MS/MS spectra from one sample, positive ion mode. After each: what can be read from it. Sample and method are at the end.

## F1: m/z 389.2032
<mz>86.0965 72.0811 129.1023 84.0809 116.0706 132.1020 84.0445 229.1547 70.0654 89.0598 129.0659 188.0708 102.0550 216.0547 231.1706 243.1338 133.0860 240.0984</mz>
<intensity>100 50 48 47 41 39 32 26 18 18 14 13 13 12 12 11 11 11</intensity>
<label>"C5H12N+" "C4H10N+" "C6H13N2O+" "C5H10N+" "C5H10NO2+" "C6H14NO2+" "C4H6NO+" "C11H21N2O3+" "C4H8N+" "C4H9O2+" "C5H9N2O2+" "C11H10NO2+" "C4H8NO2+" "" "C11H23N2O3+" "C11H19N2O4+" "" "C10H14N3O4+"</label>
Call: C16H29N4O7+; most likely C16H28N4O7 as [M+H]+. No structure assigned. Observed at 0.8 min.
Structure candidates for C16H28N4O7 [M+H]+, most likely first: Gln-Glu-Ile, CCC(C)C(NC(=O)C(CCC(=O)O)NC(=O)C(N)CCC(N)=O)C(=O)O, p=0.06; Glu-Gln-Ile, CCC(C)C(NC(=O)C(CCC(N)=O)NC(=O)C(N)CCC(=O)O)C(=O)O, p=0.04; other, p=0.90

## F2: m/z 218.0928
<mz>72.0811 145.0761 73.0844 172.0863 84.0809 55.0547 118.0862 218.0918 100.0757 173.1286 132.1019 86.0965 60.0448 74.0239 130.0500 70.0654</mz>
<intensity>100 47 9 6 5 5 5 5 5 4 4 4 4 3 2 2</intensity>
<label>"" "C9H9N2+ (C2H3NO2 lost)" "" "C10H10N3+ (CH2O2 lost)" "" "C4H7+" "" "precursor" "" "" "" "" "" "" "" ""</label>
Call: Ion C11H12N3O2+; neutral C11H11N3O2, RDBE 8; structure open. Observed at 0.5 min.

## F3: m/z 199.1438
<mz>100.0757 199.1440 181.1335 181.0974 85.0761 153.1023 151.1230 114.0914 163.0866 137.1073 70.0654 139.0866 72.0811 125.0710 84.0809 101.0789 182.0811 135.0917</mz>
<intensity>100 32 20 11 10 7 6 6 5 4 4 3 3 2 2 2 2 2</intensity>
<label>"C5H10NO+ (C5H9NO lost)" "precursor" "C10H17N2O+ (H2O lost)" "" "C4H9N2+" "C8H13N2O+ (C2H6O lost)" "C9H15N2+ (CH4O2 lost)" "C6H12NO+ (C4H7NO lost)" "" "C8H13N2+ (C2H6O2 lost)" "" "" "" "" "" "" "" ""</label>
Call: The ion is C10H19N2O2+. Observed at 0.5 min.

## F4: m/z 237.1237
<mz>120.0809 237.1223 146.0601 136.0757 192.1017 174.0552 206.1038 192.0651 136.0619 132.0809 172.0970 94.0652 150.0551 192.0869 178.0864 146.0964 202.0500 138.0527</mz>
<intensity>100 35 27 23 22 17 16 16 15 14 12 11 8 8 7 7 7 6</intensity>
<label>"C8H10N+" "precursor" "C9H8NO+ (C3H9NO2 lost)" "C8H10NO+" "C11H14NO2+ (CH3NO lost)" "C10H8NO2+ (C2H9NO lost)" "" "C10H10NO3+ (C2H7N lost)" "" "C9H10N+" "C8H14NO3+ (C4H3N lost)" "C6H8N+" "C8H8NO2+ (C4H9NO lost)" "" "C10H12NO2+ (C2H5NO lost)" "C10H12N+ (C2H5NO3 lost)" "" ""</label>
Call: C12H17N2O3+; most likely C12H16N2O3 as [M+H]+. No structure assigned. Observed at 0.5 min.

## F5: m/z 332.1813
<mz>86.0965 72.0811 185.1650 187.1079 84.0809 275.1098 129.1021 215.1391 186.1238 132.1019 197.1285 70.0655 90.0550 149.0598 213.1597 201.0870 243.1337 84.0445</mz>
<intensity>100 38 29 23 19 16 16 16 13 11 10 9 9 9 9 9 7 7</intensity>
<label>"C5H12N+" "C4H10N+" "C10H21N2O+" "C8H15N2O3+" "C5H10N+" "C10H17N3O6+•" "C6H13N2O+" "C10H19N2O3+" "C8H16N3O2+" "C6H14NO2+" "C10H17N2O2+" "C4H8N+" "C3H8NO2+" "C9H9O2+" "C11H21N2O2+" "C8H13N2O4+" "C11H19N2O4+ (C3H7NO2 lost)" "C4H6NO+"</label>
Call: C14H26N3O6+; most likely C14H25N3O6 as [M+H]+. No structure assigned. Observed at 0.7 min.

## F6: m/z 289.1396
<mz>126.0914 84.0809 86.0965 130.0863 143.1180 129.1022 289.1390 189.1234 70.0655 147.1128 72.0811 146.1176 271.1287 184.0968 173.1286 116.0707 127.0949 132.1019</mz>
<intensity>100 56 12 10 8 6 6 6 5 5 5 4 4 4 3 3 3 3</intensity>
<label>"C7H12NO+" "C5H10N+" "C5H12N+" "C6H12NO2+" "C7H15N2O+" "C6H13N2O+" "precursor" "C8H17N2O3+" "C4H8N+" "C6H15N2O2+" "C4H10N+" "C7H16NO2+" "" "" "" "" "" ""</label>
Call: C12H21N2O6+; most likely C12H20N2O6 as [M+H]+. No structure assigned. Observed at 0.5 min.
Structure candidates for C12H20N2O6 [M+H]+, most likely first: 6-acetamido-2-(3-carboxypropanoylamino)hexanoic acid, CC(=O)NCCCCC(NC(=O)CCC(=O)O)C(=O)O (in silico), p=0.15; CC(=O)NC(CCCCNC(=O)CCC(=O)O)C(=O)O (in silico), p=0.05; other, p=0.80

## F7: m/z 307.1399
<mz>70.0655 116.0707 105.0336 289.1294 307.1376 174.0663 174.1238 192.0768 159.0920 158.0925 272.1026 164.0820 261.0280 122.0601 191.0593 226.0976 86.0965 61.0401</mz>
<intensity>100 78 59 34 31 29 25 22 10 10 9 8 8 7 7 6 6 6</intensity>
<label>"C4H8N+" "C5H10NO2+" "C7H5O+" "C14H17N4O3+ (H2O lost)" "precursor" "C9H8N3O+" "" "C9H10N3O2+" "C10H11N2+" "C6H12N3O2+" "C14H14N3O3+ (H2O + NH3 lost)" "C8H10N3O+" "" "C7H8NO+" "" "C13H12N3O+ (CH7NO3 lost)" "C5H12N+" ""</label>
Call: C14H19N4O4+; most likely C14H18N4O4 as [M+H]+. No structure assigned. Observed at 0.5 min.

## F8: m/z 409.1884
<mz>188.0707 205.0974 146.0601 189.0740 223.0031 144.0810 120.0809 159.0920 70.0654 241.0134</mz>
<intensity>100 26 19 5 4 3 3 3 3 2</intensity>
<label>"C11H10NO2+" "C11H13N2O2+" "C9H8NO+" "" "" "" "" "" "" ""</label>
Call: The ion is C22H25N4O4+. Likely class: Indoles and derivatives. Observed at 0.8 min.
Structure candidates for C11H12N2O2 [2M+H]+, most likely first: Tryptophan, NC(Cc1c[nH]c2ccccc12)C(=O)O, p=0.30; other, p=0.70

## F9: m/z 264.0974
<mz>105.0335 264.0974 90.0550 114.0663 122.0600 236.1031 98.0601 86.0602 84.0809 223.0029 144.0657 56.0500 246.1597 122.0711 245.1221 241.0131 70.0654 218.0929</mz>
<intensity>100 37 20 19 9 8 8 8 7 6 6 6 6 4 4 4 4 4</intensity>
<label>"C7H5O+" "precursor" "C3H8NO2+" "C4H8N3O+" "C7H8NO+" "C11H14N3O3+ (CO lost)" "C5H8NO+" "C4H8NO+" "C5H10N+" "" "C6H10NO3+" "C3H6N+" "" "C6H8N3+" "" "" "" ""</label>
Call: Formula C12H13N3O4 ([M+H]+), rings plus double bonds: 8. No structure assigned. Observed at 0.6 min.

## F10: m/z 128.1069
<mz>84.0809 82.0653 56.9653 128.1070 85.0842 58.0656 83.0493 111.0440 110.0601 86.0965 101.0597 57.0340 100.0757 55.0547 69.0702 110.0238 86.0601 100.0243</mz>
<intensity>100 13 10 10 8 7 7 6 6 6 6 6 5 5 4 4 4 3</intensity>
<label>"C5H10N+ (C2H4O lost)" "C5H8N+ (C2H6O lost)" "" "precursor" "" "C3H8N+ (C4H6O lost)" "C5H7O+ (C2H7N lost)" "" "" "C5H12N+ (C2H2O lost)" "" "C3H5O+ (C4H9N lost)" "C5H10NO+ (C2H4 lost)" "C4H7+ (C3H7NO lost)" "C5H9+ (C2H5NO lost)" "" "" ""</label>
Call: The ion is C7H14NO+. Observed at 0.6 min.
Structure candidates, most likely first: 1-acetylpiperidine, CC(=O)N1CCCCC1 as [M+H]+, p=0.16; 3-Amino-5-methylhexanoic acid, CC(C)CC(N)CC(=O)O as [M+H-H2O]+, p=0.04; other, p=0.80

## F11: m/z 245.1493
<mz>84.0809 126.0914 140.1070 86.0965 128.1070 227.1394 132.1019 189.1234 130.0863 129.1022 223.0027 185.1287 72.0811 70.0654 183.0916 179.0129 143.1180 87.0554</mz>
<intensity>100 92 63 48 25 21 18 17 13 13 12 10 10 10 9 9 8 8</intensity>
<label>"C5H10N+" "C7H12NO+" "C8H14NO+" "C5H12N+" "C7H14NO+" "C11H19N2O3+ (H2O lost)" "C6H14NO2+" "C8H17N2O3+ (C3H4O lost)" "C6H12NO2+" "C6H13N2O+" "" "C9H17N2O2+ (C2H4O2 lost)" "C4H10N+" "C4H8N+" "" "" "C7H15N2O+" "C3H7N2O+"</label>
Call: C11H21N2O4+; most likely C11H20N2O4 as [M+H]+. No structure assigned. Likely class: Carboxylic acids and derivatives. Observed at 0.7 min.

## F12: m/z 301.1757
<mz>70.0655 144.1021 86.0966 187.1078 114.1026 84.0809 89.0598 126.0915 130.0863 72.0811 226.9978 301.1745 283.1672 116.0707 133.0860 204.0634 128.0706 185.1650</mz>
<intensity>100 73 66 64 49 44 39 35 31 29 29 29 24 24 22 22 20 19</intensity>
<label>"C4H8N+" "C7H14NO2+" "C5H12N+" "C8H15N2O3+" "" "C5H10N+" "C4H9O2+" "C7H12NO+" "C6H12NO2+" "C4H10N+" "" "precursor" "" "C5H10NO2+" "" "" "C6H10NO2+" "C10H21N2O+"</label>
Call: C14H25N2O5+; most likely C14H24N2O5 as [M+H]+. No structure assigned. Likely class: Carboxylic acids and derivatives. Observed at 0.6 min.

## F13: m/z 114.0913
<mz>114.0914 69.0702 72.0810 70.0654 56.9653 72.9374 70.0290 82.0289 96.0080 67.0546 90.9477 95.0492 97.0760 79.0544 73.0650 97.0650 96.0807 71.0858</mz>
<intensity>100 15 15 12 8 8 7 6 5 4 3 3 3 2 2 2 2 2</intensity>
<label>"precursor" "C5H9+ (CH3NO lost)" "C4H10N+ (C2H2O lost)" "C4H8N+ (C2H4O lost)" "" "" "C3H4NO+ (C3H8 lost)" "" "" "C5H7+ (CH5NO lost)" "" "" "" "C6H7+ (H2O + NH3 lost)" "C4H9O+ (C2H3N lost)" "C6H9O+ (NH3 lost)" "C6H10N+ (H2O lost)" "C5H11+ (HNCO lost)"</label>
Call: The ion is C6H12NO+. Observed at 0.8 min.

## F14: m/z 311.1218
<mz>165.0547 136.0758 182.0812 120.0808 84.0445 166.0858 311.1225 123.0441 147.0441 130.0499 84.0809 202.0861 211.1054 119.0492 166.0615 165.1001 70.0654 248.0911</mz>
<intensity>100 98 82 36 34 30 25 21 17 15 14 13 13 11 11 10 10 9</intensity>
<label>"C9H9O3+" "C8H10NO+" "C9H12NO3+" "C8H10N+" "C4H6NO+" "C9H12NO2+" "precursor" "C7H7O2+" "C9H7O2+" "C5H8NO3+" "C5H10N+" "C12H12NO2+" "" "C8H7O+" "C9H10O3+•" "" "" "C13H14NO4+ (CH5NO2 lost)"</label>
Call: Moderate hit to alpha-Glutamyl-Tyrosine, NC(CCC(=O)O)C(=O)NC(Cc1ccc(O)cc1)C(=O)O; C14H18N2O6 as [M+H]+. The formula is firmer than the structure. Could also be Glutamyltyrosine (NC(CCC(O)=NC(Cc1ccc(O)cc1)C(=O)O)C(=O)O). Observed at 0.5 min.

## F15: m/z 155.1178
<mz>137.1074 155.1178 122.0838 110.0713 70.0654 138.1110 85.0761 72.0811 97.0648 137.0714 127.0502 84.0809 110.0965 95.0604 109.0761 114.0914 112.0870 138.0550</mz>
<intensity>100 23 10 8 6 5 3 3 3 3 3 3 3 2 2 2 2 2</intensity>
<label>"C8H13N2+ (H2O lost)" "precursor" "C7H10N2+•" "" "C4H8N+ (C4H7NO lost)" "" "" "" "" "" "" "" "" "" "" "" "" ""</label>
Call: The ion is C8H15N2O+. Observed at 0.5 min.
Structure candidates for C8H14N2O [M+H]+, most likely first: (2-tert-butyl-1H-imidazol-5-yl)methanol, CC(C)(C)c1ncc(CO)[nH]1, p=0.10; (5-methyl-2-propan-2-yl-1H-imidazol-4-yl)methanol, Cc1[nH]c(C(C)C)nc1CO, p=0.05; (2-butyl-1H-imidazol-5-yl)methanol, CCCCc1ncc(CO)[nH]1, p=0.04; other, p=0.81

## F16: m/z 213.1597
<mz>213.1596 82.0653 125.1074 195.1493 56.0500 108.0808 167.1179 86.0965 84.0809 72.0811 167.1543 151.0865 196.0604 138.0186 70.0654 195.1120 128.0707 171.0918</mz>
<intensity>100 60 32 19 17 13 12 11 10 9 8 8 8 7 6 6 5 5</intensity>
<label>"precursor" "C5H8N+" "C7H13N2+ (C4H8O2 lost)" "C11H19N2O+ (H2O lost)" "C3H6N+" "C7H10N+" "C9H15N2O+ (C2H6O lost)" "C5H12N+" "C5H10N+" "C4H10N+" "C10H19N2+ (CH2O2 lost)" "C8H11N2O+ (C3H10O lost)" "" "" "C4H8N+" "" "C6H10NO2+ (C5H11N lost)" ""</label>
Call: The ion is C11H21N2O2+. Observed at 0.7 min.

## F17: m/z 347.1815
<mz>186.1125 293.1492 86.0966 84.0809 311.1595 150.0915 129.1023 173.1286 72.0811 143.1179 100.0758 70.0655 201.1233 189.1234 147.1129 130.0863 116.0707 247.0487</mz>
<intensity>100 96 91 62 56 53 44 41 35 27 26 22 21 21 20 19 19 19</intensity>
<label>"C9H16NO3+" "C15H21N2O4+ (3 H2O lost)" "C5H12N+" "C5H10N+" "C15H23N2O5+ (2 H2O lost)" "C9H12NO+" "C6H13N2O+" "C8H17N2O2+" "C4H10N+" "C7H15N2O+" "C5H10NO+" "C4H8N+" "C9H17N2O3+" "C8H17N2O3+" "C6H15N2O2+" "C6H12NO2+" "C5H10NO2+" ""</label>
Call: C15H27N2O7+; most likely C15H26N2O7 as [M+H]+. No structure assigned. Observed at 0.5 min.

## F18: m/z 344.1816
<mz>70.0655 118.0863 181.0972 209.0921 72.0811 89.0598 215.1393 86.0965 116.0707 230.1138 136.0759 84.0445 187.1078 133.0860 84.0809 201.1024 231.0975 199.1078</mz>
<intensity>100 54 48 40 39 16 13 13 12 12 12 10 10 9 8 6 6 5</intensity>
<label>"C4H8N+" "C5H12NO2+" "C9H13N2O2+" "C10H13N2O3+" "C4H10N+" "C4H9O2+" "C10H19N2O3+" "C5H12N+" "C5H10NO2+" "C9H16N3O4+" "C8H10NO+" "C4H6NO+" "C8H15N2O3+" "" "C5H10N+" "C12H13N2O+" "C9H15N2O5+" "C9H15N2O3+"</label>
Call: C15H26N3O6+; most likely C15H25N3O6 as [M+H]+. No structure assigned. Observed at 0.6 min.
Structure candidates for C15H25N3O6 [M+H]+, most likely first: Glu-Pro-Val, CC(C)C(NC(=O)C1CCCN1C(=O)C(N)CCC(=O)O)C(=O)O, p=0.25; Glu-Val-Pro, CC(C)C(NC(=O)C(N)CCC(=O)O)C(=O)N1CCCC1C(=O)O, p=0.12; other, p=0.63

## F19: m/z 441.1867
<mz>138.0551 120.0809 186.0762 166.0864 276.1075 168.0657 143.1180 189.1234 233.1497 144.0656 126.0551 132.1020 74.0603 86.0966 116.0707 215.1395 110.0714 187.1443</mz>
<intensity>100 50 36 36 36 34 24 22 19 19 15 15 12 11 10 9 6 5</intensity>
<label>"C7H8NO2+" "C8H10N+" "C8H12NO4+" "C9H12NO2+" "C11H18NO7+" "C8H10NO3+" "C7H15N2O+" "C8H17N2O3+" "C10H21N2O4+" "C6H10NO3+" "C6H8NO2+" "C6H14NO2+" "C3H8NO+" "C5H12N+" "C5H10NO2+" "C10H19N2O3+" "" "C9H19N2O2+"</label>
Call: C20H29N2O9+; most likely C20H28N2O9 as [M+H]+. No structure assigned. Observed at 0.5 min.

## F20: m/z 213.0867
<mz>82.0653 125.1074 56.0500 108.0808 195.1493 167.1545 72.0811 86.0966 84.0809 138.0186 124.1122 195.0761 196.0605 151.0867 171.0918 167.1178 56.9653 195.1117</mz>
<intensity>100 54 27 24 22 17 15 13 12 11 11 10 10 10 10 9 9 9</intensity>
<label>"C5H8N+" "C7H13N2+ (C2O4 lost)" "C3H6N+" "C7H10N+" "" "" "C4H10N+" "" "C5H10N+" "C6H4NO3+ (C3H9NO lost)" "" "C9H11N2O3+ (H2O lost)" "C9H10NO4+ (NH3 lost)" "C8H11N2O+ (CH2O3 lost)" "" "" "" ""</label>
Call: The ion is C9H13N2O4+. Observed at 0.8 min.

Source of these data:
Organism or sample type: Homo sapiens
MS platform: Q Exactive
Study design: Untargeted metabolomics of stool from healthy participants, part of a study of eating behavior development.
Clinical group: healthy
Extract: ethanol-water (9:1)
Material: stool
Method: C18 RP-UHPLC, Q Exactive, positive mode
Study: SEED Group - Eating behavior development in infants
Keywords: Metabolomics
